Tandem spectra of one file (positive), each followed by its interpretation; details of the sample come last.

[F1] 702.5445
279.269 / 2 <C19H35O+>;
311.259 / 6 <C19H35O3+>;
313.273 / 11 <C19H37O3+>;
339.290 / 41 <C21H39O3+>;
364.261 / 17 <C18H39NO4P+>;
390.277 / 6 <C20H41NO4P+>;
392.294 / 3 <C20H43NO4P+>;
462.297 / 2 <C23H45NO6P+>;
561.524 / 15 <C37H69O3+>;
702.543 / 100 <precursor>
Interpretation: Likely formula C39H76NO7P ([M+H]+, ion C39H77NO7P+). It comes off at 7.2 min.

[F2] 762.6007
86.098 / 1;
125.000 / 2 <C2H6O4P+>;
184.073 / 41 <C5H15NO4P+>;
184.851 / 1;
184.961 / 2;
185.068 / 2;
185.167 / 1;
510.355 / 2;
760.159 / 6;
762.596 / 100 <precursor>
Interpretation: Lipid: PC 34:0 (C42H84NO8P, [M+H]+). It comes off at 7.3 min.

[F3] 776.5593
184.073 / 4 <C5H15NO4P+>;
294.316 / 1;
307.300 / 2;
385.274 / 51;
392.293 / 22;
508.280 / 3 <C27H43NO6P+>;
635.539 / 13;
758.546 / 2;
762.598 / 4;
776.557 / 100 <precursor>
Interpretation: Composition C45H79NO7P+; not identified further. It comes off at 7.3 min.

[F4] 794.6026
184.074 / 17 <C5H15NO4P+>;
526.329 / 1;
638.557 / 3;
653.550 / 22;
779.572 / 2;
792.057 / 1;
794.601 / 100 <precursor>
Interpretation: ether phosphatidylcholine; PC O-38:5; C46H84NO7P; [M+H]+. It comes off at 7.3 min.

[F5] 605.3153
215.143 / 10 <C15H19O+>;
223.052 / 17 <C11H12O3P+>;
271.206 / 26 <C19H27O+>;
279.114 / 45;
297.125 / 11;
335.177 / 41;
343.086 / 9;
493.190 / 9;
549.252 / 13;
605.312 / 100 <precursor>
Interpretation: Formula C33H50O6P2, ion [M+H]+. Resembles Bis (2,4-di-tert-butylphenyl) pentaerythritol diphosphite (CC(C)(C)c1ccc(OP2OCC3(CO2)COP(Oc2ccc(C(C)(C)C)cc2C(C)(C)C)OC3)c(C(C)(C)C)c1) but not peak for peak; possibly an isomer. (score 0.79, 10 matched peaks). It comes off at 7.3 min.

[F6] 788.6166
125.000 / 2 <C2H6O4P+>;
184.073 / 39 <C5H15NO4P+>;
184.864 / 1;
184.960 / 2;
185.068 / 2;
185.167 / 1;
524.369 / 2 <C26H55NO7P+>;
786.088 / 6;
786.596 / 1;
788.609 / 100 <precursor>
Interpretation: [M+H]+ of PC 36:1, C44H86NO8P (rule-based lipid annotation). It comes off at 7.4 min.

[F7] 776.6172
184.073 / 23 <C5H15NO4P+>;
385.275 / 1 <C25H37O3+>;
392.293 / 1;
632.571 / 1;
773.645 / 18;
776.617 / 100 <precursor>
Interpretation: phosphatidylcholine; PC 35:0; C43H86NO8P; [M+H]+. It comes off at 7.6 min.

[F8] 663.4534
327.077 / 1;
383.141 / 2 <C22H24O4P+>;
439.203 / 8 <C26H32O4P+>;
495.267 / 29 <C30H40O4P+>;
551.329 / 29 <C34H48O4P+>;
607.392 / 38 <C38H56O4P+>;
663.454 / 100 <precursor>
Interpretation: Putatively Tris(2,4-di-tert-butylphenyl)phosphate (C42H63O4P, [M+H]+): CC(C)(C)c1ccc(OP(=O)(Oc2ccc(C(C)(C)C)cc2C(C)(C)C)Oc2ccc(C(C)(C)C)cc2C(C)(C)C)c(C(C)(C)C)c1. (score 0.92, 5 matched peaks). It comes off at 7.7 min.

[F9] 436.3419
57.072 / 1;
71.087 / 10;
113.133 / 11 <C8H17+>;
149.022 / 100 <C8H5O3+>;
167.035 / 11 <C8H7O4+>;
191.070 / 5 <C11H11O3+>;
279.164 / 16;
391.282 / 62 <C24H39O4+>;
436.338 / 44 <precursor>
Interpretation: Likely formula C26H42O4 ([M+NH4]+, ion C26H46NO4+). Likely class: Benzene and substituted derivatives. It comes off at 7.7 min.

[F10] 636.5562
245.226 / 1;
263.236 / 3;
265.251 / 2;
337.274 / 69 <C21H37O3+>;
339.290 / 71 <C21H39O3+>;
527.483 / 1;
601.518 / 100 <C39H69O4+>;
619.528 / 26 <C39H71O5+>;
636.555 / 64 <precursor>
Interpretation: Head-group and chain ions give diacylglycerol: DG 18:1_18:2, C39H70O5, [M+NH4]+. Chain lengths come from the fragments; sn-positions and double-bond positions are open. It comes off at 7.7 min.

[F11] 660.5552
269.226 / 1;
287.235 / 3;
337.271 / 2;
339.288 / 25 <C21H39O3+>;
361.272 / 4;
601.516 / 2;
625.519 / 6 <C41H69O4+>;
641.509 / 100;
643.528 / 8 <C41H71O5+>;
660.553 / 19 <precursor>
Interpretation: Head-group and chain ions give diacylglycerol: DG 18:1_20:4, C41H70O5, [M+NH4]+. It comes off at 7.7 min.

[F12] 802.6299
184.073 / 24 <C5H15NO4P+>;
622.610 / 2;
640.620 / 6;
759.532 / 1;
784.656 / 1;
799.665 / 27;
800.080 / 1;
802.630 / 100 <precursor>
Interpretation: Level 3: PC 37:1 | C45H88NO8P | [M+H]+. It comes off at 7.7 min.

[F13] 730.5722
184.073 / 2 <C5H15NO4P+>;
294.318 / 1;
311.258 / 2 <C19H35O3+>;
339.289 / 45 <C21H39O3+>;
392.291 / 22 <C20H43NO4P+>;
420.325 / 1;
426.311 / 2;
462.300 / 2 <C23H45NO6P+>;
589.553 / 12 <C39H73O3+>;
730.574 / 100 <precursor>
Interpretation: Composition C41H81NO7P+; not identified further. Likely class: Glycerophospholipids. It comes off at 7.8 min.

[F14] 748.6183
184.073 / 23 <C5H15NO4P+>;
339.289 / 5 <C21H39O3+>;
392.291 / 2 <C20H43NO4P+>;
589.556 / 2 <C39H73O3+>;
607.563 / 4 <C39H75O4+>;
730.573 / 13;
748.620 / 100 <precursor>
Interpretation: Lipid: PC O-34:0 (C42H86NO7P, [M+H]+). It comes off at 7.8 min.

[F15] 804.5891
184.073 / 14 <C5H15NO4P+>;
335.331 / 1 <C23H43O+>;
385.274 / 28;
420.323 / 14 <C22H47NO4P+>;
508.282 / 2 <C27H43NO6P+>;
663.569 / 8;
761.549 / 1;
786.576 / 1;
787.666 / 20;
804.590 / 100 <precursor>
Interpretation: Composition C47H83NO7P+; not identified further. It comes off at 7.8 min.

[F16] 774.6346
184.073 / 23 <C5H15NO4P+>;
591.569 / 23 <C39H75O3+>;
732.585 / 18;
772.117 / 1;
772.150 / 1;
774.637 / 100 <precursor>
Interpretation: [M+H]+ of PC O-36:1, C44H88NO7P (rule-based lipid annotation). It comes off at 7.8 min.

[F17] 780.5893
335.331 / 1 <C23H43O+>;
361.274 / 22 <C23H37O3+>;
420.324 / 15;
484.282 / 2 <C25H43NO6P+>;
597.487 / 1;
639.570 / 9 <C43H75O3+>;
721.478 / 2;
762.580 / 1 <C45H81NO6P+>;
766.653 / 3;
780.589 / 100 <precursor>
Interpretation: Likely formula C45H82NO7P ([M+H]+, ion C45H83NO7P+). Likely class: Glycerophospholipids. It comes off at 8.0 min.

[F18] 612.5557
239.238 / 1;
265.253 / 2;
313.275 / 61 <C19H37O3+>;
339.291 / 64 <C21H39O3+>;
383.329 / 1;
577.519 / 100 <C37H69O4+>;
595.530 / 8 <C37H71O5+>;
599.442 / 5;
612.556 / 41 <precursor>
Interpretation: diacylglycerol; DG 16:0_18:1; C37H70O5; [M+NH4]+. It comes off at 8.0 min.

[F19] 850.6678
184.073 / 13 <C5H15NO4P+>;
663.567 / 1 <C38H80O6P+>;
666.638 / 1 <C42H84NO4+>;
684.647 / 2;
787.559 / 3;
788.609 / 1;
791.611 / 1;
792.638 / 1 <C48H89O6P+•>;
846.631 / 12;
850.669 / 100 <precursor>
Interpretation: ether phosphatidylcholine; PC O-42:5; C50H92NO7P; [M+H]+. It comes off at 8.0 min.

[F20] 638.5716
265.253 / 2;
339.290 / 100 <C21H39O3+>;
603.534 / 73 <C39H71O4+>;
617.510 / 3;
621.544 / 8 <C39H73O5+>;
638.571 / 40 <precursor>
Interpretation: Level 3: DG 18:1_18:1 | C39H72O5 | [M+NH4]+. It comes off at 8.1 min.

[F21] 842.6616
125.000 / 1;
184.074 / 60 <C5H15NO4P+>;
783.564 / 1;
783.667 / 3;
784.581 / 4 <C44H83NO8P+>;
801.681 / 69;
842.661 / 100 <precursor>
Interpretation: Fragments are those of a phosphatidylcholine. Mass fits PC 40:2, C48H92NO8P, as [M+H]+. Sum composition; the individual chains are not resolved. It comes off at 8.1 min.

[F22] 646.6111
262.252 / 14 <C18H32N+>;
264.268 / 26 <C18H34N+>;
282.276 / 4;
576.532 / 6 <C37H70NO3+>;
598.584 / 2;
603.531 / 23;
603.594 / 2;
610.588 / 7;
628.599 / 100 <C42H78NO2+>;
646.611 / 26 <precursor>
Interpretation: Likely formula C42H79NO3 ([M+H]+, ion C42H80NO3+). Likely class: Sphingolipids. It comes off at 8.2 min.

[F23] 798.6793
264.268 / 20 <C18H34N+>;
282.279 / 2;
391.283 / 2;
600.606 / 11 <C41H78NO+>;
602.621 / 2;
618.617 / 41 <C41H80NO2+>;
636.627 / 6 <C41H82NO3+>;
780.554 / 4;
780.670 / 100 <C47H90NO7+>;
798.679 / 45 <precursor>
Interpretation: Composition C47H92NO8+; not identified further. It comes off at 8.2 min.

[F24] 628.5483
327.253 / 20 <C19H35O4+>;
355.282 / 32 <C21H39O4+>;
383.319 / 11 <C23H43O4+>;
391.286 / 9;
411.344 / 12;
436.340 / 11;
439.378 / 33 <C27H51O4+>;
449.340 / 19;
467.410 / 58 <C29H55O4+>;
628.550 / 100 <precursor>
Interpretation: [M+NH4]+ of TG 34:0, C37H70O6 (rule-based lipid annotation). It comes off at 8.4 min.

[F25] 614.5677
313.273 / 17 <C19H37O3+>;
327.289 / 23 <C20H39O3+>;
341.304 / 18 <C21H41O3+>;
508.546 / 1;
577.694 / 1;
579.533 / 100 <C37H71O4+>;
587.514 / 2;
597.543 / 4 <C37H73O5+>;
614.569 / 20 <precursor>
Interpretation: DG 34:0, C37H72O5, [M+NH4]+; diacylglycerol by its class-specific fragments. Only the total of carbons and double bonds is known. It comes off at 8.5 min.

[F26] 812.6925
184.074 / 15 <C9H12O4+•>;
264.269 / 22 <C18H34N+>;
282.279 / 2;
614.622 / 11 <C42H80NO+>;
632.634 / 43 <C42H82NO2+>;
650.643 / 6 <C42H84NO3+>;
671.630 / 18 <C45H83O3+>;
794.688 / 100 <C48H92NO7+>;
802.669 / 33;
812.691 / 42 <precursor>
Interpretation: Likely formula C48H93NO8 ([M+H]+, ion C48H94NO8+). Likely class: Sphingolipids. It comes off at 8.5 min.

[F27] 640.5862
265.252 / 1;
339.289 / 55 <C21H39O3+>;
341.305 / 57 <C21H41O3+>;
367.320 / 1;
605.550 / 100 <C39H73O4+>;
619.525 / 10;
623.560 / 7 <C39H75O5+>;
640.586 / 45 <precursor>
Interpretation: Level 3: DG 18:0_18:1 | C39H74O5 | [M+NH4]+. It comes off at 8.5 min.

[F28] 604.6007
143.016 / 4;
252.270 / 3 <C17H34N+>;
264.268 / 45 <C18H34N+>;
282.279 / 5 <C18H36NO+>;
329.217 / 9;
515.410 / 18;
532.382 / 3;
532.437 / 6;
586.589 / 10 <C40H76NO+>;
604.601 / 100 <precursor>
Interpretation: Composition C40H78NO2+; not identified further. It comes off at 8.5 min.

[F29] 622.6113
250.253 / 2;
252.269 / 3;
264.269 / 38 <C18H34N+>;
282.278 / 5 <C18H36NO+>;
340.357 / 1;
574.592 / 2;
586.590 / 10 <C40H76NO+>;
602.675 / 1;
604.602 / 100 <C40H78NO2+>;
622.611 / 19 <precursor>
Interpretation: Cer 18:1;O2/22:0, C40H79NO3, [M+H]+; ceramide by its class-specific fragments. It comes off at 8.5 min.

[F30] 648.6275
149.023 / 27;
167.034 / 2;
252.269 / 3;
264.269 / 40 <C18H34N+>;
282.281 / 6 <C18H36NO+>;
391.284 / 4;
600.609 / 2;
612.603 / 7;
630.617 / 100 <C42H80NO2+>;
648.628 / 27 <precursor>
Interpretation: Head-group and chain ions give ceramide: Cer 18:1;O2/24:1, C42H81NO3, [M+H]+. It comes off at 8.6 min.

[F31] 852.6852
184.073 / 11 <C5H15NO4P+>;
649.519 / 2 <C36H74O7P+>;
669.636 / 2;
711.628 / 1 <C47H83O4+>;
773.510 / 2;
793.625 / 5;
832.581 / 15;
832.719 / 3;
852.688 / 100 <precursor>
Interpretation: ether phosphatidylcholine; PC O-42:4; C50H94NO7P; [M+H]+. Only the total of carbons and double bonds is known. It comes off at 8.6 min.

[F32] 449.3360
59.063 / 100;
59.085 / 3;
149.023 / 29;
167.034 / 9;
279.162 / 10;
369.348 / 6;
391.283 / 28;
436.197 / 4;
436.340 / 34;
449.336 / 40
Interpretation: No annotation. It comes off at 8.6 min.

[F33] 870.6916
184.072 / 14 <C5H15NO4P+>;
579.531 / 25;
690.635 / 2;
694.536 / 3 <C37H77NO8P+>;
694.680 / 14;
783.573 / 2;
812.606 / 1;
853.675 / 1;
867.909 / 1;
870.694 / 100 <precursor>
Interpretation: Lipid: PC 42:2 (C50H96NO8P, [M+H]+). It comes off at 8.8 min.

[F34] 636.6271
250.252 / 3;
252.268 / 4;
264.268 / 40 <C18H34N+>;
282.278 / 6 <C18H36NO+>;
354.372 / 2;
515.414 / 2;
588.609 / 2;
600.606 / 9 <C41H78NO+>;
618.617 / 100 <C41H80NO2+>;
636.629 / 22 <precursor>
Interpretation: Cer 18:1;O2/23:0, C41H81NO3, [M+H]+; ceramide by its class-specific fragments. Double-bond positions are not determined. It comes off at 8.8 min.

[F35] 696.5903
293.210 / 12 <C18H29O3+>;
311.221 / 11 <C18H31O4+>;
369.351 / 100 <C27H45+>;
467.407 / 8 <C29H55O4+>;
495.442 / 6 <C31H59O4+>;
581.540 / 6;
618.615 / 13;
656.581 / 13;
679.566 / 12 <C45H75O4+>;
696.589 / 14 <precursor>
Interpretation: Likely formula C45H74O4 ([M+NH4]+, ion C45H78NO4+). Likely class: Steroids and steroid derivatives. It comes off at 8.8 min.

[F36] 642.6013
313.274 / 1;
341.305 / 35 <C21H41O3+>;
383.331 / 9;
445.255 / 2;
445.362 / 3;
607.564 / 100 <C39H75O4+>;
625.573 / 1;
642.604 / 17 <precursor>
Interpretation: Fragments are those of a diacylglycerol. Mass fits DG 18:0_18:0, C39H76O5, as [M+NH4]+. It comes off at 8.9 min.

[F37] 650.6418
252.268 / 3;
264.269 / 40 <C18H34N+>;
282.279 / 6 <C18H36NO+>;
368.389 / 1;
602.623 / 2;
612.594 / 1;
614.622 / 9 <C42H80NO+>;
632.634 / 100 <C42H82NO2+>;
647.556 / 6;
650.644 / 19 <precursor>
Interpretation: Fragments are those of a ceramide. Mass fits Cer 18:1;O2/24:0, C42H83NO3, as [M+H]+. It comes off at 8.9 min.

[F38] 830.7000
184.073 / 17 <C5H15NO4P+>;
647.497 / 1 <C36H72O7P+>;
710.382 / 3;
711.377 / 1;
751.561 / 3;
751.634 / 1;
751.757 / 1;
771.488 / 1;
830.699 / 100 <precursor>
Interpretation: ether phosphatidylcholine; PC O-40:1; C48H96NO7P; [M+H]+. Sum composition; the individual chains are not resolved. It comes off at 9.0 min.

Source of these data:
Source: Mus musculus
Preparation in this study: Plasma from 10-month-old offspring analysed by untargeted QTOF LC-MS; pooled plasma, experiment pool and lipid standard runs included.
Treatment: maternal Western diet plus BPA
Material: plasma
Time: 10 months
Title: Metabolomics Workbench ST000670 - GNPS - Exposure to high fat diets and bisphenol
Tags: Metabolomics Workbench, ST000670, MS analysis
